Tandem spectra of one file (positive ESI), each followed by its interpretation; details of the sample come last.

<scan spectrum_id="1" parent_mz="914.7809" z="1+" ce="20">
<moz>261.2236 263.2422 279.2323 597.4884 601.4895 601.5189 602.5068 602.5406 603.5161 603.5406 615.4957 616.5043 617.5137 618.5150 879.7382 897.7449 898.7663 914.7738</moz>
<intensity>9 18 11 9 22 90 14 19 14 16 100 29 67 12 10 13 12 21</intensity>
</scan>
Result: The ion is C57H104NO7+. Class: Glycerolipids. Estimated probability 1.00. Retention time: 7.5 min.
Peak formulas, by exact mass: m/z 914.7738 C57H104NO7+ (precursor); m/z 898.7663 C57H102O7+•; m/z 617.5137 C39H69O5+; m/z 616.5043 C39H68O5+•; m/z 615.4957 C39H67O5+; m/z 603.5161 C35H71O7+; m/z 601.5189 C39H69O4+; m/z 597.4884 C39H65O4+; m/z 279.2323 C18H31O2+

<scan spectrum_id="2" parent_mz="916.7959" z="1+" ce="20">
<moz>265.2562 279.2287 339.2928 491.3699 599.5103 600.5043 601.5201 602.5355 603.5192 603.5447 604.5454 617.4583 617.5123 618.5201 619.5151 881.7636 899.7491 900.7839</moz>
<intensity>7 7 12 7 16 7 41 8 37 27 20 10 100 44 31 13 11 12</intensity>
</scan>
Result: The ion is C57H106NO7+. Estimated probability 0.93. Retention time: 7.8 min.
Peak formulas, by exact mass: m/z 881.7636 C57H101O6+ (H2O + NH3 lost); m/z 618.5201 C39H70O5+•; m/z 617.5123 C39H69O5+; m/z 604.5454 C39H72O4+•; m/z 603.5192 C35H71O7+; m/z 602.5355 C35H72NO6+; m/z 601.5201 C39H69O4+; m/z 491.3699 C37H47+; m/z 339.2928 C24H37N+•

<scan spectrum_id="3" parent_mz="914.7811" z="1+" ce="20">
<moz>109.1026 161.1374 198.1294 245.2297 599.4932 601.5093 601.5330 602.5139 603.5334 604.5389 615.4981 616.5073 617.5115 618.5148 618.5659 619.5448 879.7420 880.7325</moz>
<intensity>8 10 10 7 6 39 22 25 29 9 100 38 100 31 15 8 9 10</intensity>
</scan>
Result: The ion is C57H104NO7+. Class: Glycerolipids. Estimated probability 1.00. Retention time: 7.6 min.
Peak formulas, by exact mass: m/z 879.7420 C57H99O6+ (H2O + NH3 lost); m/z 618.5659 C36H76NO6+; m/z 617.5115 C39H69O5+; m/z 616.5073 C39H68O5+•; m/z 615.4981 C39H67O5+; m/z 603.5334 C39H71O4+; m/z 602.5139 C38H68NO4+; m/z 601.5093 C38H67NO4+•

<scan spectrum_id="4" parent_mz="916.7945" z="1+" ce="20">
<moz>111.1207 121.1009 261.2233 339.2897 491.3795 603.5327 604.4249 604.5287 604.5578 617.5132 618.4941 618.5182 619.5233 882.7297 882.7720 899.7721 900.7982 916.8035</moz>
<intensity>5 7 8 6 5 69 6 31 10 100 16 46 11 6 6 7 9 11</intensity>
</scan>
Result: The ion is C57H106NO7+. Class: Glycerolipids. Estimated probability 0.94. Retention time: 7.8 min.
Peak formulas, by exact mass: m/z 916.8035 C57H106NO7+ (precursor); m/z 899.7721 C57H103O7+ (NH3 lost); m/z 617.5132 C39H69O5+; m/z 604.5287 C38H70NO4+; m/z 603.5327 C39H71O4+; m/z 339.2897 C21H39O3+; m/z 121.1009 C9H13+

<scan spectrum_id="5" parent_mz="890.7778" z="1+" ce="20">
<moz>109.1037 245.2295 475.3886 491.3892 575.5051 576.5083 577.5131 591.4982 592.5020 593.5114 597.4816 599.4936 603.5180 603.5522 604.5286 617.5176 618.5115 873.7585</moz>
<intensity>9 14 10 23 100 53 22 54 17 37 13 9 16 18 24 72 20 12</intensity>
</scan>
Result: The ion is C55H104NO7+. Class: Glycerolipids. Estimated probability 0.97. Retention time: 7.6 min.
Peak formulas, by exact mass: m/z 873.7585 C55H101O7+ (NH3 lost); m/z 618.5115 C38H68NO5+; m/z 617.5176 C39H69O5+; m/z 604.5286 C38H70NO4+; m/z 603.5522 C36H75O6+; m/z 603.5180 C35H71O7+; m/z 593.5114 C37H69O5+; m/z 591.4982 C37H67O5+; m/z 576.5083 C37H68O4+•; m/z 575.5051 C37H67O4+

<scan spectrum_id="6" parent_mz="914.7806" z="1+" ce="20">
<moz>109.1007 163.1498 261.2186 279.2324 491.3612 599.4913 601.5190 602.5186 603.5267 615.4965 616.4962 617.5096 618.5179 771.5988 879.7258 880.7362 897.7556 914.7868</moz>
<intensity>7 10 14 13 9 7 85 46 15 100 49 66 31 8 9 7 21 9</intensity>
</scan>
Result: The ion is C57H104NO7+. Class: Glycerolipids. Estimated probability 1.00. Retention time: 7.5 min.
Peak formulas, by exact mass: m/z 914.7868 C57H104NO7+ (precursor); m/z 897.7556 C57H101O7+ (NH3 lost); m/z 880.7362 C56H98NO6+ (CH6O lost); m/z 616.4962 C38H66NO5+; m/z 615.4965 C39H67O5+; m/z 601.5190 C39H69O4+; m/z 279.2324 C18H31O2+; m/z 109.1007 C8H13+

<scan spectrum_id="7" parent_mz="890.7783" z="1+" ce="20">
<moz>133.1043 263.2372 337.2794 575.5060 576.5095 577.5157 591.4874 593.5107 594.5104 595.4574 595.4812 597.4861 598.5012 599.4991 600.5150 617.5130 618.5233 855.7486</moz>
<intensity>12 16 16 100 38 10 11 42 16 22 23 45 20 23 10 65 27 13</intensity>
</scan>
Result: The ion is C55H104NO7+. Estimated probability 1.00. Retention time: 7.6 min.
Peak formulas, by exact mass: m/z 855.7486 C55H99O6+ (H2O + NH3 lost); m/z 618.5233 C39H70O5+•; m/z 617.5130 C39H69O5+; m/z 600.5150 C39H68O4+•; m/z 598.5012 C35H68NO6+; m/z 595.4812 C35H65NO6+•; m/z 595.4574 C35H63O7+; m/z 594.5104 C36H68NO5+; m/z 593.5107 C37H69O5+; m/z 591.4874 C36H65NO5+•; m/z 575.5060 C37H67O4+; m/z 263.2372 C18H31O+

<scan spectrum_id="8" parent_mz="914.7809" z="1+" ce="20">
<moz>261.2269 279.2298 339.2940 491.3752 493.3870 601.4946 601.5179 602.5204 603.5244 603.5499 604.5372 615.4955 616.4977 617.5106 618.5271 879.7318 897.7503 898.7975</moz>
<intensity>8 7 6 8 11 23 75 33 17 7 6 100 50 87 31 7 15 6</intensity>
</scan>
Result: The ion is C57H104NO7+. Class: Glycerolipids. Estimated probability 1.00. Retention time: 7.5 min.
Peak formulas, by exact mass: m/z 897.7503 C57H101O7+ (NH3 lost); m/z 618.5271 C35H72NO7+; m/z 617.5106 C39H69O5+; m/z 615.4955 C39H67O5+; m/z 601.5179 C39H69O4+; m/z 493.3870 C30H53O5+; m/z 491.3752 C30H51O5+

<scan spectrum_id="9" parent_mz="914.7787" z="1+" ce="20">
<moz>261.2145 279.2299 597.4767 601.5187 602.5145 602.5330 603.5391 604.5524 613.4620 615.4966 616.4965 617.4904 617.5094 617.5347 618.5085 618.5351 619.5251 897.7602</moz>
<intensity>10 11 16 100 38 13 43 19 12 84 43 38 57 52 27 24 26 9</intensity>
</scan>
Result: The ion is C57H104NO7+. Class: Glycerolipids. Estimated probability 0.92. Retention time: 7.6 min.
Peak formulas, by exact mass: m/z 618.5085 C38H68NO5+; m/z 617.5347 C36H73O7+; m/z 616.4965 C38H66NO5+; m/z 615.4966 C39H67O5+; m/z 604.5524 C35H74NO6+; m/z 602.5330 C35H72NO6+; m/z 602.5145 C38H68NO4+; m/z 601.5187 C39H69O4+; m/z 597.4767 C38H63NO4+•

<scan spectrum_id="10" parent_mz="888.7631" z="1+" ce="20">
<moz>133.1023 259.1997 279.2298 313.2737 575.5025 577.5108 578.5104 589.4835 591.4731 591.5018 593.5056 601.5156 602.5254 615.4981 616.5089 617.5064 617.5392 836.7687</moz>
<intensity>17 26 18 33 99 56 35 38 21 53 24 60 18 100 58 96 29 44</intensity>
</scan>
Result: The ion is C55H102NO7+. Class: Glycerolipids. Estimated probability 0.92. Retention time: 7.5 min.
Peak formulas, by exact mass: m/z 617.5392 C39H71NO4+•; m/z 616.5089 C39H68O5+•; m/z 615.4981 C39H67O5+; m/z 602.5254 C39H70O4+•; m/z 601.5156 C39H69O4+; m/z 591.5018 C37H67O5+; m/z 589.4835 C37H65O5+; m/z 575.5025 C37H67O4+; m/z 313.2737 C19H37O3+

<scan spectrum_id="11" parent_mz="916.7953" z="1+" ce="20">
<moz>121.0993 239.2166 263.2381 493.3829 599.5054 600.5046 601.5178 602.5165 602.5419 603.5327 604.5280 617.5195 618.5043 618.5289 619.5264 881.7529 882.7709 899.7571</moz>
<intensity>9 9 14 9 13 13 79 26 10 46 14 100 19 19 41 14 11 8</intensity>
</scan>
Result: The ion is C57H106NO7+. Estimated probability 1.00. Retention time: 7.7 min.
Peak formulas, by exact mass: m/z 882.7709 C57H102O6+•; m/z 619.5264 C39H71O5+; m/z 618.5289 C35H72NO7+; m/z 604.5280 C38H70NO4+; m/z 603.5327 C39H71O4+; m/z 602.5165 C38H68NO4+; m/z 601.5178 C39H69O4+; m/z 599.5054 C39H67O4+; m/z 493.3829 C37H49+; m/z 263.2381 C18H31O+

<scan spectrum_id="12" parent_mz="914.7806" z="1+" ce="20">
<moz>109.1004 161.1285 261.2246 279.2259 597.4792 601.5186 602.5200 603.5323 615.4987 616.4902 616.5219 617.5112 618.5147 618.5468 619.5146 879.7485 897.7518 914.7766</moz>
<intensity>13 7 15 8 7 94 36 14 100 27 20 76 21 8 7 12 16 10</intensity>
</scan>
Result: The ion is C57H104NO7+. Class: Glycerolipids. Estimated probability 1.00. Retention time: 7.5 min.
Peak formulas, by exact mass: m/z 914.7766 C57H104NO7+ (precursor); m/z 897.7518 C57H101O7+ (NH3 lost); m/z 879.7485 C57H99O6+ (H2O + NH3 lost); m/z 618.5468 C39H72NO4+; m/z 617.5112 C39H69O5+; m/z 616.4902 C38H66NO5+; m/z 615.4987 C39H67O5+; m/z 603.5323 C39H71O4+; m/z 601.5186 C39H69O4+; m/z 109.1004 C8H13+

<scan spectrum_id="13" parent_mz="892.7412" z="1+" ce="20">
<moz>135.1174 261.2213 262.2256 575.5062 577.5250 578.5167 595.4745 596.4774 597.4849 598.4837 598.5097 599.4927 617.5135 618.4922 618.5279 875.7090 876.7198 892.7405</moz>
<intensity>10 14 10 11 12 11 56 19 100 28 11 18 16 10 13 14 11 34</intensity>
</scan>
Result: The ion is C57H98NO6+. Estimated probability 0.99. Retention time: 7.7 min.
Peak formulas, by exact mass: m/z 892.7405 C57H98NO6+ (precursor); m/z 876.7198 C57H96O6+•; m/z 875.7090 C57H95O6+ (NH3 lost); m/z 618.5279 C42H68NO2+; m/z 617.5135 C39H69O5+; m/z 599.4927 C38H65NO4+•; m/z 598.5097 C43H66O+•; m/z 598.4837 C38H64NO4+; m/z 597.4849 C39H65O4+; m/z 595.4745 C39H63O4+; m/z 578.5167 C36H68NO4+; m/z 577.5250 C40H67NO+•; m/z 261.2213 C18H29O+; m/z 135.1174 C10H15+

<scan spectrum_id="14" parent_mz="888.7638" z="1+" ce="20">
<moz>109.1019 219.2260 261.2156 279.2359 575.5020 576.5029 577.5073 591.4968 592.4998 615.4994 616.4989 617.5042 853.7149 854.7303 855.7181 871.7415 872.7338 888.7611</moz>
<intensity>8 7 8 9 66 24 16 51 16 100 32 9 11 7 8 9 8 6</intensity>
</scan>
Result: Level 3: C55H98O7 | [M+NH4]+ | TG 52:4;O or isomer. Belongs to triacylglycerol. Retention time: 7.5 min.
Peak formulas, by exact mass: m/z 888.7611 C55H102NO7+ (precursor); m/z 615.4994 C39H67O5+; m/z 591.4968 C37H67O5+; m/z 575.5020 C37H67O4+; m/z 109.1019 C8H13+

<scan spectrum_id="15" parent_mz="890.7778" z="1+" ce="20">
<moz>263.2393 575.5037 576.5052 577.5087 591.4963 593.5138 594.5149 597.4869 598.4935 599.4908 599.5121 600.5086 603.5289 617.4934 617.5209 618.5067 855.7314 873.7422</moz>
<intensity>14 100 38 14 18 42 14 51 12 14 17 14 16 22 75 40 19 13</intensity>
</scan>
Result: The ion is C55H104NO7+. Class: Glycerolipids. Estimated probability 1.00. Retention time: 7.6 min.
Peak formulas, by exact mass: m/z 618.5067 C38H68NO5+; m/z 600.5086 C39H68O4+•; m/z 593.5138 C37H69O5+; m/z 591.4963 C37H67O5+; m/z 575.5037 C37H67O4+

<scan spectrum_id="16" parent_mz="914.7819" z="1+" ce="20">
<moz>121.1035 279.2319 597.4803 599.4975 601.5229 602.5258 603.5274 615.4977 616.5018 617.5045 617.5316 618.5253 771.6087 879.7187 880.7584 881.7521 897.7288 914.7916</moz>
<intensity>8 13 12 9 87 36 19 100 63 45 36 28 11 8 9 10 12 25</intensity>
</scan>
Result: The ion is C57H104NO7+. Class: Glycerolipids. Estimated probability 1.00. Retention time: 7.5 min.
Peak formulas, by exact mass: m/z 914.7916 C57H104NO7+ (precursor); m/z 881.7521 C56H99NO6+•; m/z 771.6087 C48H83O7+; m/z 618.5253 C39H70O5+•; m/z 617.5316 C36H73O7+; m/z 617.5045 C38H67NO5+•; m/z 615.4977 C39H67O5+; m/z 279.2319 C18H31O2+

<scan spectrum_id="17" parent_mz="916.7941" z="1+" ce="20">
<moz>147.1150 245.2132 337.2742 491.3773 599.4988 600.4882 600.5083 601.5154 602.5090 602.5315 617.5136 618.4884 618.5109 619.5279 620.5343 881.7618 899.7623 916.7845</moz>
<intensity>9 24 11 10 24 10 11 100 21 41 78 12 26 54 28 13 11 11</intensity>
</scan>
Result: The ion is C57H106NO7+. Estimated probability 1.00. Retention time: 7.7 min.
Peak formulas, by exact mass: m/z 881.7618 C57H101O6+ (H2O + NH3 lost); m/z 620.5343 C39H72O5+•; m/z 619.5279 C39H71O5+; m/z 618.5109 C38H68NO5+; m/z 618.4884 C38H66O6+•; m/z 617.5136 C39H69O5+; m/z 601.5154 C39H69O4+; m/z 600.5083 C39H68O4+•; m/z 337.2742 C21H37O3+; m/z 245.2132 C17H27N+•

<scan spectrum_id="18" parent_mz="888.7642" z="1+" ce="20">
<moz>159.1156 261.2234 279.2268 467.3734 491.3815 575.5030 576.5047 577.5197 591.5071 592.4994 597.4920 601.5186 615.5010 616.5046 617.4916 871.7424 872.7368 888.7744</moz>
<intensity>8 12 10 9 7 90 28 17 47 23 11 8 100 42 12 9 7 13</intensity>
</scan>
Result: The ion is C55H102NO7+. Class: Glycerolipids. Estimated probability 0.99. Retention time: 7.5 min.
Peak formulas, by exact mass: m/z 888.7744 C55H102NO7+ (precursor); m/z 872.7368 C54H98NO7+ (CH4 lost); m/z 871.7424 C55H99O7+ (NH3 lost); m/z 615.5010 C39H67O5+; m/z 601.5186 C39H69O4+; m/z 577.5197 C37H69O4+; m/z 575.5030 C37H67O4+; m/z 467.3734 C28H51O5+

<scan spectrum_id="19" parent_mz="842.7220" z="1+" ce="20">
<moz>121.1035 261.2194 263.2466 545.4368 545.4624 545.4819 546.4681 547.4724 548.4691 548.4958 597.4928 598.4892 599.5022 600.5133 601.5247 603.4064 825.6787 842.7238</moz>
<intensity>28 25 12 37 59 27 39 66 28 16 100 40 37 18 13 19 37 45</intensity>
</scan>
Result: The ion is C53H96NO6+. Estimated probability 0.96. Retention time: 7.8 min.
Peak formulas, by exact mass: m/z 842.7238 C53H96NO6+ (precursor); m/z 600.5133 C39H68O4+•; m/z 599.5022 C39H67O4+; m/z 548.4958 C39H64O+•; m/z 548.4691 C34H62NO4+; m/z 547.4724 C35H63O4+; m/z 545.4819 C35H63NO3+•

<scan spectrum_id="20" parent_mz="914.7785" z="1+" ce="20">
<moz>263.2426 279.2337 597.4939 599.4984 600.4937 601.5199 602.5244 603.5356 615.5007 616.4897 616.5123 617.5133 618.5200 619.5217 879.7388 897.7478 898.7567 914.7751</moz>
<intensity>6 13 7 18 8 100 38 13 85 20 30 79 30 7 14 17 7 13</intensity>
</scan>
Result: The ion is C57H104NO7+. Class: Glycerolipids. Estimated probability 1.00. Retention time: 7.5 min.
Peak formulas, by exact mass: m/z 914.7751 C57H104NO7+ (precursor); m/z 879.7388 C57H99O6+ (H2O + NH3 lost); m/z 618.5200 C39H70O5+•; m/z 617.5133 C39H69O5+; m/z 616.5123 C35H70NO7+; m/z 615.5007 C39H67O5+; m/z 603.5356 C39H71O4+; m/z 601.5199 C39H69O4+

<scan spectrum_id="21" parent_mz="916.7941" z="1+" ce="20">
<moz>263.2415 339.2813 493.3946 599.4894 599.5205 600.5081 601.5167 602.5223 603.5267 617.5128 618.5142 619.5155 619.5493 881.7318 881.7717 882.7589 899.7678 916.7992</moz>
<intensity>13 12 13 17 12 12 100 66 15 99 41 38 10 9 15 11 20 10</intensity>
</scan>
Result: The ion is C57H106NO7+. Class: Glycerolipids. Estimated probability 1.00. Retention time: 7.7 min.
Peak formulas, by exact mass: m/z 916.7992 C57H106NO7+ (precursor); m/z 899.7678 C57H103O7+ (NH3 lost); m/z 882.7589 C56H100NO6+ (CH6O lost); m/z 619.5493 C36H75O7+; m/z 619.5155 C38H69NO5+•; m/z 617.5128 C39H69O5+; m/z 601.5167 C39H69O4+; m/z 600.5081 C39H68O4+•; m/z 599.4894 C35H67O7+

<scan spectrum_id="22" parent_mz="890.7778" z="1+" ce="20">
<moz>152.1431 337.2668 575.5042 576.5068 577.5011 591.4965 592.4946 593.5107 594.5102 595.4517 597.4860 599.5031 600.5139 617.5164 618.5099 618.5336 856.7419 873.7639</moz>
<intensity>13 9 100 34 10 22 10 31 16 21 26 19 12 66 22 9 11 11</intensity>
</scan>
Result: The ion is C55H104NO7+. Class: Glycerolipids. Estimated probability 0.96. Retention time: 7.6 min.
Peak formulas, by exact mass: m/z 856.7419 C54H98NO6+ (CH6O lost); m/z 618.5336 C35H72NO7+; m/z 618.5099 C38H68NO5+; m/z 617.5164 C39H69O5+; m/z 600.5139 C39H68O4+•; m/z 594.5102 C36H68NO5+; m/z 593.5107 C37H69O5+; m/z 592.4946 C36H66NO5+; m/z 591.4965 C37H67O5+; m/z 577.5011 C33H69O7+; m/z 575.5042 C37H67O4+; m/z 152.1431 C10H18N+

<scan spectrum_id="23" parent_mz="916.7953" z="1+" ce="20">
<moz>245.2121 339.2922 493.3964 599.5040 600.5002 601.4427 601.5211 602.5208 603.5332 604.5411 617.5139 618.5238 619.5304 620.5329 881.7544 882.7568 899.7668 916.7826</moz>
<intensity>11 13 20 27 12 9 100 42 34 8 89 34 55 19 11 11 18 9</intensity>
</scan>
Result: The ion is C57H106NO7+. Estimated probability 1.00. Retention time: 7.7 min.
Peak formulas, by exact mass: m/z 899.7668 C57H103O7+ (NH3 lost); m/z 882.7568 C56H100NO6+ (CH6O lost); m/z 881.7544 C57H101O6+ (H2O + NH3 lost); m/z 619.5304 C39H71O5+; m/z 618.5238 C39H70O5+•; m/z 617.5139 C39H69O5+; m/z 603.5332 C39H71O4+; m/z 601.5211 C39H69O4+; m/z 600.5002 C38H66NO4+; m/z 599.5040 C39H67O4+; m/z 339.2922 C24H37N+•; m/z 245.2121 C14H29O3+

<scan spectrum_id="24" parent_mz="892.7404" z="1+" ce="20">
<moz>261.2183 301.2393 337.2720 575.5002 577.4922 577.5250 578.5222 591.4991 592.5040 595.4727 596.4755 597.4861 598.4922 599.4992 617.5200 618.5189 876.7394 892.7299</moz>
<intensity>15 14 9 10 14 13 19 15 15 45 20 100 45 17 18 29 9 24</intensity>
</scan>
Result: Lipid: TG 54:8 (C57H94O6, [M+NH4]+). Sum composition; the individual chains are not resolved. Retention time: 7.7 min.
Peak formulas, by exact mass: m/z 892.7299 C57H98NO6+ (precursor); m/z 618.5189 C39H70O5+•; m/z 617.5200 C42H67NO2+•; m/z 597.4861 C39H65O4+; m/z 595.4727 C39H63O4+; m/z 592.5040 C37H68O5+•; m/z 591.4991 C37H67O5+; m/z 577.5250 C40H67NO+•; m/z 575.5002 C37H67O4+; m/z 337.2720 C21H37O3+; m/z 301.2393 C20H31NO+•

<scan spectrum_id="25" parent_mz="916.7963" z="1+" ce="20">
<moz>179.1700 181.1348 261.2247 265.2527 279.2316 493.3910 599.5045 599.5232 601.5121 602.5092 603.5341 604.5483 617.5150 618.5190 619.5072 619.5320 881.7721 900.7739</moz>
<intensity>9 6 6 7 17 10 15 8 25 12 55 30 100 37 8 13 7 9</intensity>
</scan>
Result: The ion is C57H106NO7+. Class: Glycerolipids. Estimated probability 0.94. Retention time: 7.8 min.
Peak formulas, by exact mass: m/z 619.5320 C39H71O5+; m/z 617.5150 C39H69O5+; m/z 604.5483 C35H74NO6+; m/z 603.5341 C39H71O4+; m/z 599.5232 C36H71O6+; m/z 599.5045 C39H67O4+; m/z 279.2316 C18H31O2+; m/z 265.2527 C18H33O+

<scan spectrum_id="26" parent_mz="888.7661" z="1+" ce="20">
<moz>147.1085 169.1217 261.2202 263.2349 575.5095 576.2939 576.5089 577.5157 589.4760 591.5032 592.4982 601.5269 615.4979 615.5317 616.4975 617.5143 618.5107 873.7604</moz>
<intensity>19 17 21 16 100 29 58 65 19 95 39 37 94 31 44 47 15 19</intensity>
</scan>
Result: The ion is C55H102NO7+. Class: Glycerolipids. Estimated probability 1.00. Retention time: 7.5 min.
Peak formulas, by exact mass: m/z 618.5107 C38H68NO5+; m/z 617.5143 C39H69O5+; m/z 615.5317 C40H71O4+; m/z 615.4979 C39H67O5+; m/z 577.5157 C37H69O4+; m/z 576.5089 C37H68O4+•; m/z 261.2202 C18H29O+; m/z 169.1217 C10H17O2+

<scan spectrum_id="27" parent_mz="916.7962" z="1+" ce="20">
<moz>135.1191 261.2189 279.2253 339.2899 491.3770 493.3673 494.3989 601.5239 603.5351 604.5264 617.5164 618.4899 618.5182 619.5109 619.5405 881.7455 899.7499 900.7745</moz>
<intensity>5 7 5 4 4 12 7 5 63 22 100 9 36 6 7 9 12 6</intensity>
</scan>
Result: Tentative composition C57H106NO7+. Retention time: 7.8 min.
Peak formulas, by exact mass: m/z 617.5164 C39H69O5+; m/z 603.5351 C39H71O4+; m/z 494.3989 C33H52NO2+; m/z 493.3673 C33H49O3+; m/z 339.2899 C21H39O3+

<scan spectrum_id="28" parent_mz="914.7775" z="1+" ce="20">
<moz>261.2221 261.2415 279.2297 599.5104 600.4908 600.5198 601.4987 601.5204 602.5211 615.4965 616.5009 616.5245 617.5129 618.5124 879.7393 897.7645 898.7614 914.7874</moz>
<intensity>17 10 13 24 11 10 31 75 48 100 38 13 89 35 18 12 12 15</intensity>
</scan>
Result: The ion is C57H104NO7+. Class: Glycerolipids. Estimated probability 1.00. Retention time: 7.5 min.
Peak formulas, by exact mass: m/z 914.7874 C57H104NO7+ (precursor); m/z 898.7614 C57H102O7+•; m/z 879.7393 C57H99O6+ (H2O + NH3 lost); m/z 618.5124 C38H68NO5+; m/z 617.5129 C39H69O5+; m/z 615.4965 C39H67O5+; m/z 601.5204 C39H69O4+; m/z 600.5198 C35H70NO6+; m/z 261.2415 C15H33O3+; m/z 261.2221 C18H29O+

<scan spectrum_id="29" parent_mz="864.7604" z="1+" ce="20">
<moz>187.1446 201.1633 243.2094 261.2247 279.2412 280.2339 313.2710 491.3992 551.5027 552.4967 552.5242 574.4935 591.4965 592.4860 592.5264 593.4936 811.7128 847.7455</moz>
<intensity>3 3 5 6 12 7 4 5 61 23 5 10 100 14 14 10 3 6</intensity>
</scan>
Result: The ion is C53H102NO7+. Estimated probability 0.97. Retention time: 7.6 min.
Peak formulas, by exact mass: m/z 592.5264 C37H70NO4+; m/z 591.4965 C37H67O5+; m/z 552.4967 C34H66NO4+; m/z 551.5027 C35H67O4+; m/z 243.2094 C18H27+

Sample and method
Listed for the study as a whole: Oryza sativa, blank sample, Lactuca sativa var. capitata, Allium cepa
Instrument: Waters Xevo G2 Q-Tof
Sample metadata: organism: Oryza sativa; tissue: caryopsis; cultivar: Tachisuzuka
Study: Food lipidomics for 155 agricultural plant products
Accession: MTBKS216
